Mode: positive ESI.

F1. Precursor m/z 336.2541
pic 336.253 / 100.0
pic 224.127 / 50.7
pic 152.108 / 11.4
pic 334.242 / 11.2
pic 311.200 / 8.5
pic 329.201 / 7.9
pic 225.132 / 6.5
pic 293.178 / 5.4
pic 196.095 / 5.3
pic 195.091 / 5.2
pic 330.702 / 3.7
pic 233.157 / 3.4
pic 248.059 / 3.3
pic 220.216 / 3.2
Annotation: The ion is C20H34NO3+. (p = 0.94). Eluted at 7.9 min.
Fragment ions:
  152.108: C9H14NO+
  196.095: C10H14NO3+
  224.127: C12H18NO3+
  336.253: precursor

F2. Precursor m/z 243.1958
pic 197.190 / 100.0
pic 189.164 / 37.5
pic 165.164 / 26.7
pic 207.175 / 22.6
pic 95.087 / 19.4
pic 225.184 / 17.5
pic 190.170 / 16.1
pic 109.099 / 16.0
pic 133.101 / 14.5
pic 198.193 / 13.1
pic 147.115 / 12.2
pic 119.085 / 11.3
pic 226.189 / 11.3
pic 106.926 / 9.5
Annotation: C14H27O3+; most likely C14H26O3 as [M+H]+. No structure assigned. (p = 0.95). Eluted at 4.6 min.
Fragment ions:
  95.087: C7H11+
  109.099: C8H13+
  119.085: C9H11+
  133.101: C10H13+
  147.115: C11H15+ loss of C3H12O3
  165.164: C12H21+ loss of C2H6O3
  189.164: C14H21+ loss of 3 H2O
  197.190: C13H25O+ loss of CH2O2
  207.175: C14H23O+ loss of 2 H2O
  225.184: C14H25O2+ loss of H2O
Ranked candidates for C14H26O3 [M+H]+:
  5-oxotetradecanoic acid, CCCCCCCCCC(=O)CCCC(=O)O, p=28%
  6-Ketomyristic acid, CCCCCCCCC(=O)CCCCC(=O)O, p=3%
  something else, p=69%

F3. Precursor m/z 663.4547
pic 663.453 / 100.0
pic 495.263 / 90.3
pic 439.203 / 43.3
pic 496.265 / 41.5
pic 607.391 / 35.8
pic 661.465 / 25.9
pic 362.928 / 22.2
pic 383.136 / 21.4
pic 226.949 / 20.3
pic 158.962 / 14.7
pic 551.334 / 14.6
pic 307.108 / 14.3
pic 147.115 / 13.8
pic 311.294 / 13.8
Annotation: The ion is C42H64O4P+. (p = 0.98). Eluted at 11.9 min.
Fragment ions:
  147.115: C11H15+
  383.136: C22H24O4P+
  439.203: C26H32O4P+
  495.263: C30H40O4P+
  551.334: C34H48O4P+
  607.391: C38H56O4P+ loss of C4H8
  663.453: precursor
Ranked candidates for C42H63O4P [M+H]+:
  Tris(2,4-di-tert-butylphenyl)phosphate, CC(C)(C)c1ccc(OP(=O)(Oc2ccc(C(C)(C)C)cc2C(C)(C)C)Oc2ccc(C(C)(C)C)cc2C(C)(C)C)c(C(C)(C)C)c1, p=20%
  tris(2,5-ditert-butylphenyl) phosphate, CC(C)(C)c1ccc(C(C)(C)C)c(OP(=O)(Oc2cc(C(C)(C)C)ccc2C(C)(C)C)Oc2cc(C(C)(C)C)ccc2C(C)(C)C)c1, p=3%
  something else, p=77%

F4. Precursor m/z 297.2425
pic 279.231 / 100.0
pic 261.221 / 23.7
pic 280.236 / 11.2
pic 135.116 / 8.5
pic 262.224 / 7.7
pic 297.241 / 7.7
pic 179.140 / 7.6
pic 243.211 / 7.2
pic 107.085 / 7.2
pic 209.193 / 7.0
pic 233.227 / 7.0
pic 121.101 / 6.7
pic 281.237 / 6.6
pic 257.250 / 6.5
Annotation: The ion is C18H33O3+. (p = 1.00). Eluted at 6.2 min.
Fragment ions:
  107.085: C8H11+
  121.101: C9H13+
  135.116: C10H15+
  233.227: C17H29+ loss of CH2O2 + H2O
  243.211: C18H27+ loss of 3 H2O
  261.221: C18H29O+ loss of 2 H2O
  279.231: C18H31O2+ loss of H2O
  297.241: precursor

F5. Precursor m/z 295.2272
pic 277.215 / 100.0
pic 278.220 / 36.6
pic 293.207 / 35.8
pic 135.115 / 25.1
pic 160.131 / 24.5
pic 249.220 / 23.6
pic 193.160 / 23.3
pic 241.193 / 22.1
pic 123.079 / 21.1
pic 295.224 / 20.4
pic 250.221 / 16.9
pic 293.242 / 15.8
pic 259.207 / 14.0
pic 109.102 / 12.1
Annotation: The ion is C18H31O3+. (p = 0.99). Eluted at 5.7 min.
Fragment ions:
  109.102: C8H13+
  123.079: C8H11O+
  193.160: C13H21O+
  241.193: C18H25+ loss of 3 H2O
  249.220: C17H29O+ loss of CH2O2
  259.207: C18H27O+ loss of 2 H2O
  277.215: C18H29O2+ loss of H2O
  295.224: precursor

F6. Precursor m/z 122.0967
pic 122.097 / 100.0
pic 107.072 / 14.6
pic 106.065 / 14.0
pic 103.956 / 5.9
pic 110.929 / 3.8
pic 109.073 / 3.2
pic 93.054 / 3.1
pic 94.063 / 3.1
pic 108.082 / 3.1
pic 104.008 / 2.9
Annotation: C8H12N+; most likely C8H11N as [M+H]+. No structure assigned. (p = 0.99). Eluted at 8.9 min.
Fragment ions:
  106.065: C7H8N+ loss of CH4
  108.082: C7H10N+ loss of CH2
  122.097: precursor
Ranked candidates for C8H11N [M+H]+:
  5-Ethyl-2-methylpyridine, CCc1ccc(C)nc1, p=32%
  N,N-Dimethylaniline, CN(C)c1ccccc1, p=8%
  N,3-dimethylaniline, CNc1cccc(C)c1, p=4%
  2-Ethyl-5-methylpyridine, CCc1ccc(C)cn1, p=3%
  something else, p=53%

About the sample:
Organism: Cyanobacteria
Instrument: maXis
Preparation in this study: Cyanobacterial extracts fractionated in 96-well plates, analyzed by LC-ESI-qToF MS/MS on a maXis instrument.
Sample: method: LC-ESI-qToF MS/MS, maXis
Study: Cyanobacteria
